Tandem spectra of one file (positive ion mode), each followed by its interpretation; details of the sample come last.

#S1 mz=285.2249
77.0058 5 C2H5OS+
81.0701 9 C6H9+
83.0857 10 C6H11+
91.0213 3 C3H7OS+
95.0856 13 C7H11+
97.1013 9 C7H13+
105.0370 2 C4H9OS+
109.1013 11 C8H13+
111.1169 5 C8H15+
119.0527 2 C5H11OS+
123.1169 8 C9H15+
133.0683 2 C6H13OS+
137.1326 4 C10H17+
147.0839 3 C7H15OS+
151.1483 3 C11H19+
165.1640 2 C12H21+
235.2422 2 C17H31+
285.2248 100 precursor
Annotation: C17H33OS+; most likely C17H32OS as [M+H]+. No structure assigned. Confidence 0.90. Elutes at 10.8 min.

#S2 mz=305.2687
81.0701 13 C6H9+
83.0857 17 C6H11+
85.1013 62 C6H13+
89.0598 100
95.0856 13 C7H11+
103.0754 12 C5H11O2+
107.0856 12 C8H11+
109.1013 9 C8H13+
121.1012 11
133.1012 9
159.1171 9
175.0578 16
189.0734 15
203.0889 20
217.1048 18
219.1746 14
231.1202 18
287.2362 9
Annotation: C17H37O4+; most likely C17H36O4 as [M+H]+. No structure assigned. Likely class: Organooxygen compounds. Confidence 0.94. Elutes at 10.7 min.

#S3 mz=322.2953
83.0857 6 C6H11+
85.1013 32 C6H13+
87.0441 7 C4H7O2+
89.0597 100
97.1012 3
103.0753 3
107.0703 3
131.1067 13 C7H15O2+
147.1016 7 C7H15O3+
165.1123 3
229.2163 13 C14H29O2+
287.2584 6 C17H35O3+
299.0618 9
305.2689 11 C17H37O4+
Annotation: C17H40NO4+; most likely C17H36O4 as [M+NH4]+. No structure assigned. Likely class: Organooxygen compounds. Confidence 0.99. Elutes at 10.7 min.
Ranked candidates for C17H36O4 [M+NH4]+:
CCCCCCCCCCOCCOCCOCC(C)O (in silico), p=0.16
none of these, p=0.84

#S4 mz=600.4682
85.0649 4 C5H9O+
85.1013 16 C6H13+
87.0442 6 C4H7O2+
89.0598 100 C4H9O2+
95.0856 3
97.1012 4
105.0699 4
107.0855 4
109.0649 3
111.1169 4
117.0910 7 C6H13O2+
133.0860 58
141.0909 3
177.1123 16 C8H17O4+
257.2474 7 C16H33O2+
301.2737 4 C18H37O3+
415.2537 4 C18H39O10+
583.4417 6 C30H63O10+
Annotation: C30H66NO10+; most likely C30H62O10 as [M+NH4]+. No structure assigned. Likely class: Organooxygen compounds. Confidence 0.94. Elutes at 10.9 min.
Ranked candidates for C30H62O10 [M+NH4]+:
CCCCCCCCCCOCC(C)OCC(C)OCCOCCOCCOCCOCCOCCOCCO, p=0.51
Polidocanol, CCCCCCCCCCCCOCCOCCOCCOCCOCCOCCOCCOCCOCCO, p=0.03
none of these, p=0.46

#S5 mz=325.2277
81.0701 8 C6H9+
85.0649 6 C5H9O+
93.0700 6 C7H9+
95.0493 5 C6H7O+
95.0856 10 C7H11+
105.0700 5 C8H9+
107.0856 6 C8H11+
109.0649 5 C7H9O+
109.1013 7 C8H13+
111.0805 4 C7H11O+
115.0754 4
119.0857 5 C9H11+
121.1013 6
133.1011 5
176.1071 67 C11H14NO+
243.1381 4
281.1651 10 C18H21N2O+
325.2284 100 precursor
Annotation: Ion formula C21H29N2O+; adduct and structure open. Likely class: Benzene and substituted derivatives. Confidence 1.00. Elutes at 10.5 min.

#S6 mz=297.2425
81.0700 39 C6H9+
83.0857 17 C6H11+
93.0699 17 C7H9+
95.0855 53 C7H11+
97.0648 18 C6H9O+
107.0855 21 C8H11+
109.1012 36 C8H13+
121.1012 45
123.1168 26 C9H15+
135.1168 32 C10H15+
137.1325 17 C10H17+
147.1168 12 C11H15+
161.1325 19 C12H17+
261.2214 28 C18H29O+
266.9992 17
279.2320 100 C18H31O2+
281.0510 18
283.0304 50
Annotation: Ion formula C18H33O3+; adduct and structure open. Confidence 0.99. Elutes at 10.6 min.

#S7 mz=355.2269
81.0701 8 C6H9+
91.0580 8
93.0700 6 C7H9+
95.0854 8 C7H11+
111.0807 7 C7H11O+
173.0963 11 C12H13O+
215.1068 13 C14H15O2+
225.0907 6 C15H13O2+
229.1591 10 C16H21O+
239.1432 56 C17H19O+
257.1534 7 C17H21O2+
271.1693 16 C18H23O2+
281.1539 100 C19H21O2+
285.0089 6
295.2058 7 C21H27O+
299.1646 49 C19H23O3+
337.2181 12
355.2228 33 precursor
Annotation: Ion formula C23H31O3+; adduct and structure open. Confidence 1.00. Elutes at 11.0 min.

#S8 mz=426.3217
81.0701 56 C6H9+
85.0649 48 C5H9O+
93.0699 57 C7H9+
95.0856 100 C7H11+
107.0855 73 C8H11+
109.0649 42 C7H9O+
109.1012 74 C8H13+
111.0805 54 C7H11O+
119.0856 47 C9H11+
121.1012 70
125.0962 85 C8H13O+
133.1012 57
143.0161 52
147.1169 51 C11H15+
151.1116 43 C10H15O+
153.0910 42 C9H13O2+
159.1170 53 C12H15+
186.1489 42 C10H20NO2+
Annotation: Best ion formula, uncertain: C24H44NO5+. Confidence 0.59. Elutes at 10.7 min.

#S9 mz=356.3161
81.0700 66 C6H9+
85.0649 53 C5H9O+
93.0700 53 C7H9+
95.0492 58 C6H7O+
95.0856 67 C7H11+
107.0856 55 C8H11+
109.1012 54 C8H13+
121.1011 52
133.1011 38
135.1167 41 C10H15+
153.0910 57 C9H13O2+
156.1383 37 C9H18NO+
165.1273 38 C11H17O+
183.1380 35 C11H19O2+
233.1904 59
311.2411 71
314.2477 44
321.2786 100 C21H37O2+
Annotation: Ion formula C21H42NO3+; adduct and structure open. Confidence 0.97. Elutes at 10.8 min.

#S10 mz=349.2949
81.0701 11 C6H9+
83.0857 11 C6H11+
85.0649 12 C5H9O+
85.1013 62 C6H13+
87.0443 9 C4H7O2+
89.0598 100
93.0700 10 C7H9+
95.0855 12 C7H11+
103.0753 14 C5H11O2+
105.0699 7 C8H9+
107.0855 14 C8H11+
119.0857 7 C9H11+
121.1012 9
131.1066 9 C7H15O2+
133.0860 8
133.1013 9
145.1012 7 C11H13+
151.1120 7 C10H15O+
Annotation: C19H41O5+; most likely C19H40O5 as [M+H]+. No structure assigned. Likely class: Organooxygen compounds. Confidence 0.98. Elutes at 10.7 min.
Ranked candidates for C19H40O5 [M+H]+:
2-[2-[2-(2-undecoxyethoxy)ethoxy]ethoxy]ethanol, CCCCCCCCCCCOCCOCCOCCOCCO, p=0.11
none of these, p=0.89

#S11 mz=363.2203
77.0058 4
85.1013 27 C6H13+
105.0005 100 C3H5O2S+
123.0110 2
177.0216 21 C6H9O4S+
195.0321 4
Annotation: C18H35O5S+; most likely C18H34O5S as [M+H]+. No structure assigned. Likely class: Carboxylic acids and derivatives. Confidence 0.98. Elutes at 10.5 min.
Ranked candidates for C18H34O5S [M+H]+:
CCCCCCCCCCCCOC(=O)CCS(=O)CCC(=O)O (in silico), p=0.12
none of these, p=0.88

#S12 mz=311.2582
81.0701 51 C6H9+
83.0857 23 C6H11+
93.0700 24 C7H9+
95.0856 75 C7H11+
97.0649 19 C6H9O+
97.1013 15 C7H13+
107.0856 31 C8H11+
109.1013 58 C8H13+
121.1013 51
123.1169 32 C9H15+
133.1012 14
135.1169 43 C10H15+
137.1326 20 C10H17+
149.1327 22 C11H17+
163.1483 14 C12H19+
175.1481 16
275.2372 30 C19H31O+
293.2477 100 C19H33O2+
Annotation: Level 3: related to FA 20:2, with +O -CH2 (+1.9793 Da). (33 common, 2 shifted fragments) That gives C19H34O3 ([M+H]+). The scaffold is a hypothesis. Elutes at 10.8 min.

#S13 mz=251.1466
95.0492 13 C6H7O+
99.0441 10
105.0699 8 C8H9+
109.0649 9 C7H9O+
123.0805 9
133.1012 10
163.0577 19 C10H11S+
167.0526 11 C9H11OS+
177.0734 16 C11H13S+
179.0892 12 C11H15S+
191.0891 18 C12H15S+
195.0841 10 C11H15OS+
200.1560 19 C15H20+•
204.0969 9 C13H16S+•
205.1047 23 C13H17S+
223.1151 15 C13H19OS+
233.1535 9
251.1455 100 precursor
Annotation: Best ion formula, uncertain: C15H23OS+. Confidence 0.76. Elutes at 10.7 min.

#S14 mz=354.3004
81.0701 3 C6H9+
85.0649 3
91.0540 2
93.0700 4
95.0856 6 C7H11+
107.0856 3
109.1013 15 C8H13+
111.1167 3
119.0857 4
121.1011 3
137.0961 5 C9H13O+
140.1068 3
154.1227 87 C9H16NO+
172.1333 100 C9H18NO2+
309.2255 9
312.2327 3
336.2332 3
Annotation: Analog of GABA-C12:0 (CCCCCCCCCCCC(=O)NCCCC(=O)O); mass difference +68.0626, +C5H8. 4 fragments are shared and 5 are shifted. Ion C21H40NO3+, neutral C21H39NO3. The formula is firmer than the structure. Elutes at 10.7 min.

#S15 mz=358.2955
81.0701 56 C6H9+
85.0648 24 C5H9O+
93.0700 47 C7H9+
95.0856 72 C7H11+
107.0856 39 C8H11+
109.1013 100 C8H13+
111.0805 27 C7H11O+
121.1012 35
123.1169 32 C9H15+
125.0962 23 C8H13O+
133.1011 29
151.1119 35 C10H15O+
154.1225 45 C9H16NO+
155.1068 61 C9H15O2+
169.1224 35 C10H17O2+
172.1333 76 C9H18NO2+
173.1174 80 C9H17O3+
263.2367 28 C18H31O+
Annotation: Best ion formula, uncertain: C20H40NO4+. Confidence 0.75. Elutes at 10.6 min.

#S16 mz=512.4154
85.0649 4 C5H9O+
87.0442 3
89.0598 100 C4H9O2+
95.0856 3
107.0856 4 C8H11+
109.1013 3
111.0805 3
125.0962 4 C8H13O+
133.0860 79
149.0962 3
151.1119 3
167.1069 3
177.1124 18 C8H17O4+
221.1373 3
239.1485 5 C10H23O6+
251.1645 3
283.1756 5 C12H27O7+
327.2017 50 C14H31O8+
Annotation: C26H58NO8+; most likely C26H54O8 as [M+NH4]+. No structure assigned. Likely class: Organooxygen compounds. Confidence 0.93. Elutes at 10.9 min.
Ranked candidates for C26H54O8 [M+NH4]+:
Dodecylheptaglycol, CCCCCCCCCCCCOCCOCCOCCOCCOCCOCCOCCO, p=0.30
CCCCCCCCCCC(C)OCCOCCOCCOCCOCCOCCOCCO (in silico), p=0.05
none of these, p=0.65

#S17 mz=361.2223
81.0701 5 C6H9+
85.0649 4 C5H9O+
93.0699 4 C7H9+
95.0856 5 C7H11+
105.0700 4 C8H9+
107.0856 7 C8H11+
109.0648 5 C7H9O+
111.0077 4 C5H3O3+
119.0854 4 C9H11+
121.1012 4
125.0961 6 C8H13O+
129.0182 100 C5H5O4+
133.1012 5
139.0026 4
157.0133 7 C6H5O5+
157.1013 5 C12H13+
175.1118 5 C12H15O+
185.0809 45 C9H13O4+
Annotation: Tributyl citrate, CCCCOC(=O)CC(O)(CC(=O)OCCCC)C(=O)OCCCC or a close isomer (C18H32O7, [M+H]+). Likely class: Carboxylic acids and derivatives. Confidence 0.95. Elutes at 10.6 min.
Ranked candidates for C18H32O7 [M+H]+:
Tributyl citrate, CCCCOC(=O)CC(O)(CC(=O)OCCCC)C(=O)OCCCC, p=0.28
tris(2-methylpropyl) 2-hydroxypropane-1,2,3-tricarboxylate, CC(C)COC(=O)CC(O)(CC(=O)OCC(C)C)C(=O)OCC(C)C, p=0.04
none of these, p=0.68

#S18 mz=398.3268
81.0701 74 C6H9+
85.0649 62 C5H9O+
93.0700 75 C7H9+
95.0856 92 C7H11+
99.0442 60 C5H7O2+
105.0335 58 C7H5O+
105.0700 52 C8H9+
107.0856 73 C8H11+
109.1012 80 C8H13+
119.0856 48 C9H11+
121.1012 93
125.0962 51 C8H13O+
133.1013 57
135.1169 51 C10H15+
147.1169 64 C11H15+
163.0756 100 C10H11O2+
165.1276 50 C11H17O+
167.1068 64 C10H15O2+
Annotation: Ion formula C23H44NO4+; adduct and structure open. Confidence 0.99. Elutes at 10.8 min.

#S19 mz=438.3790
85.1013 29 C6H13+
89.0598 100
107.0856 6 C8H11+
109.1012 3
111.1169 4
121.1013 6
133.0860 71
149.0963 5 C10H13O+
151.0965 6 C6H15O4+
153.0912 4 C9H13O2+
163.1118 3
167.1068 4 C10H15O2+
175.1481 5 C13H19+
177.1124 14
195.1228 5 C8H19O5+
217.1591 6 C15H21O+
239.1489 54 C10H23O6+
421.3525 33 C23H49O6+
Annotation: C23H52NO6+; most likely C23H48O6 as [M+NH4]+. No structure assigned. Likely class: Organooxygen compounds. Confidence 0.96. Elutes at 11.0 min.
Ranked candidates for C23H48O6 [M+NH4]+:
2-[2-[2-[2-(2-tridecoxyethoxy)ethoxy]ethoxy]ethoxy]ethanol, CCCCCCCCCCCCCOCCOCCOCCOCCOCCO, p=0.30
none of these, p=0.70

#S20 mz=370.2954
81.0701 3
85.1013 23 C6H13+
89.0598 30
91.0541 3
93.0699 11 C7H9+
95.0492 4 C6H7O+
95.0856 4 C7H11+
109.1014 3
121.0648 72 C8H9O+
133.0860 19
139.0754 8 C8H11O2+
147.0804 4 C10H11O+
165.0911 58 C10H13O2+
183.1017 3
209.1175 4
227.1279 100 C12H19O4+
325.3297 6
353.3058 4
Annotation: C21H40NO4+; most likely C21H36O4 as [M+NH4]+. No structure assigned. Likely class: Phenol ethers. Confidence 0.98. Elutes at 10.8 min.
Ranked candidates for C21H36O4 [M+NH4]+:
CCCCCCC(C)(C)c1ccc(OCCOCCOCCO)cc1, p=0.29
none of these, p=0.71

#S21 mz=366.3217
83.0857 13 C6H11+
85.1013 100 C6H13+
87.0441 10 C4H7O2+
89.0598 100
97.1012 6 C7H13+
99.1169 10 C7H15+
103.0753 9 C5H11O2+
117.0910 10 C6H13O2+
131.1068 4 C7H15O2+
133.0859 31
141.1638 13 C10H21+
185.1900 11 C12H25O+
191.1279 6 C9H19O4+
195.1228 5 C8H19O5+
209.1383 6 C9H21O5+
229.2163 11
273.2425 16 C16H33O3+
349.2951 43 C19H41O5+
Annotation: C19H44NO5+; most likely C19H40O5 as [M+NH4]+. No structure assigned. Likely class: Organooxygen compounds. Confidence 0.98. Elutes at 10.7 min.

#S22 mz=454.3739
85.0650 12 C5H9O+
85.1013 20 C6H13+
89.0598 100 C4H9O2+
95.0856 12 C7H11+
107.0856 14 C8H11+
109.1013 12 C8H13+
112.0758 71
119.0857 10 C9H11+
121.1013 12
125.0962 11 C8H13O+
130.0864 52
133.0860 56
149.0962 11 C10H13O+
155.1066 11 C9H15O2+
173.0924 15
177.1125 16 C8H17O4+
283.1754 21 C12H27O7+
437.3474 19 C23H49O7+
Annotation: Ion formula C23H52NO7+; adduct and structure open. Confidence 1.00. Elutes at 10.7 min.

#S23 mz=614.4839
85.0649 85 C5H9O+
89.0598 49 C4H9O2+
99.0441 24 C5H7O2+
105.0699 26 C8H9+
107.0855 19 C8H11+
109.0649 21 C7H9O+
115.1118 45 C7H15O+
117.0911 42 C6H13O2+
123.0804 18
125.0961 21 C8H13O+
133.0860 33
133.1011 20
153.0910 17 C9H13O2+
157.1014 24 C12H13+
167.1068 17 C10H15O2+
173.1536 100 C10H21O2+
215.1432 19 C15H19O+
379.0776 19
Annotation: C31H68NO10+; most likely C31H64O10 as [M+NH4]+. No structure assigned. Likely class: Organooxygen compounds. Confidence 0.90. Elutes at 10.9 min.

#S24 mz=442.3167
93.0700 14 C7H9+
95.0856 78 C7H11+
99.0805 24 C6H11O+
107.0855 31 C8H11+
109.1012 14 C8H13+
111.0805 21 C7H11O+
121.1012 27
125.0962 100 C8H13O+
127.0754 33 C7H11O2+
139.1118 14 C9H15O+
141.0910 47 C8H13O2+
143.1067 58 C8H15O2+
149.0962 16 C10H13O+
159.1018 82 C8H15O3+
173.1174 77 C9H17O3+
217.1590 12 C15H21O+
235.1694 56 C15H23O2+
253.1800 43 C15H25O3+
Annotation: Ion formula C24H44NO6+; adduct and structure open. Confidence 0.97. Elutes at 10.8 min.

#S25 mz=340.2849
81.0700 5 C6H9+
95.0855 27 C7H11+
97.1012 13 C7H13+
123.0805 5
140.1070 100 C8H14NO+
158.1176 91 C8H16NO2+
161.1324 4
163.1119 8 C11H15O+
201.1640 4
217.1590 5
233.1902 7
235.2055 4
251.2005 5 C16H27O2+
287.2367 5 C20H31O+
295.2094 12
301.0596 7
305.2474 9 C20H33O2+
323.2579 7 C20H35O3+
Annotation: Ion formula C20H38NO3+; adduct and structure open. Confidence 1.00. Elutes at 10.6 min.

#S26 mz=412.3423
95.0492 100 C6H7O+
95.0856 7 C7H11+
97.0649 33 C6H9O+
107.0856 7 C8H11+
109.1013 11 C8H13+
113.0597 83 C6H9O2+
119.0857 9 C9H11+
121.1012 30
133.1013 7
145.1013 10 C11H13+
161.1325 9 C12H17+
163.1118 7 C11H15O+
185.1325 11 C14H17+
203.1432 23 C14H19O+
221.1539 73 C14H21O2+
223.1694 24 C14H23O2+
239.1644 26 C14H23O3+
367.2845 24 C22H39O4+
Annotation: Ion formula C24H46NO4+; adduct and structure open. Confidence 0.92. Elutes at 10.9 min.

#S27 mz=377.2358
77.0058 7 C2H5OS+
85.1013 12 C6H13+
87.0441 12 C4H7O2+
89.0597 2
95.0856 2
105.0005 61 C3H5O2S+
119.0162 100 C4H7O2S+
137.0268 6 C4H9O3S+
191.0372 11 C7H11O4S+
Annotation: C19H37O5S+; most likely C19H36O5S as [M+H]+. No structure assigned. Likely class: Carboxylic acids and derivatives. Confidence 0.92. Elutes at 10.9 min.

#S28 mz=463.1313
91.0574 20 C4H11S+
149.0449 11
167.0555 19
223.0638 67
225.0430 60
227.0223 13
266.9988 2
268.9785 4
281.0511 14
283.0305 11
285.0097 14
297.0827 7
299.0618 100 C16H9F2N2O2+
303.0205 3 C15H6F3N2S+
355.0701 18 C19H10F3N2O2+
359.0287 5
373.0808 2 C19H15F2N2O2S+
Annotation: Level 2: C23H25F3N2O5S | [M+H-2H2O]+ | CC1CN(c2ccc(OC(F)(F)F)cc2)CC(C)N1S(=O)(=O)c1cccc2c1CC(C(=O)O)C2. Elutes at 11.0 min.

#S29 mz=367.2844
85.0649 5 C5H9O+
95.0491 100 C6H7O+
97.0648 27 C6H9O+
109.1012 8 C8H13+
111.1168 9 C8H15+
113.0596 85 C6H9O2+
119.0855 8 C9H11+
121.1011 24
129.1274 5 C8H17O+
145.1011 8 C11H13+
159.1169 5 C12H15+
161.1324 5 C12H17+
163.1118 4
185.1325 9 C14H17+
203.1431 13
221.1536 26 C14H21O2+
223.1692 5 C14H23O2+
239.1641 5 C14H23O3+
Annotation: Ion formula C22H39O4+; adduct and structure open. Confidence 0.95. Elutes at 10.9 min.

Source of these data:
Source given for the study: environmental samples
Mass spectrometer: Q Exactive
Study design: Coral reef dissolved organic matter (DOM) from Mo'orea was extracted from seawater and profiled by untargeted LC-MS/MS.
Setting: coral reef, Mo'orea
Material: seawater DOM (PPL extract)
Method: Q Exactive LC-MS/MS, PPL extract
Study: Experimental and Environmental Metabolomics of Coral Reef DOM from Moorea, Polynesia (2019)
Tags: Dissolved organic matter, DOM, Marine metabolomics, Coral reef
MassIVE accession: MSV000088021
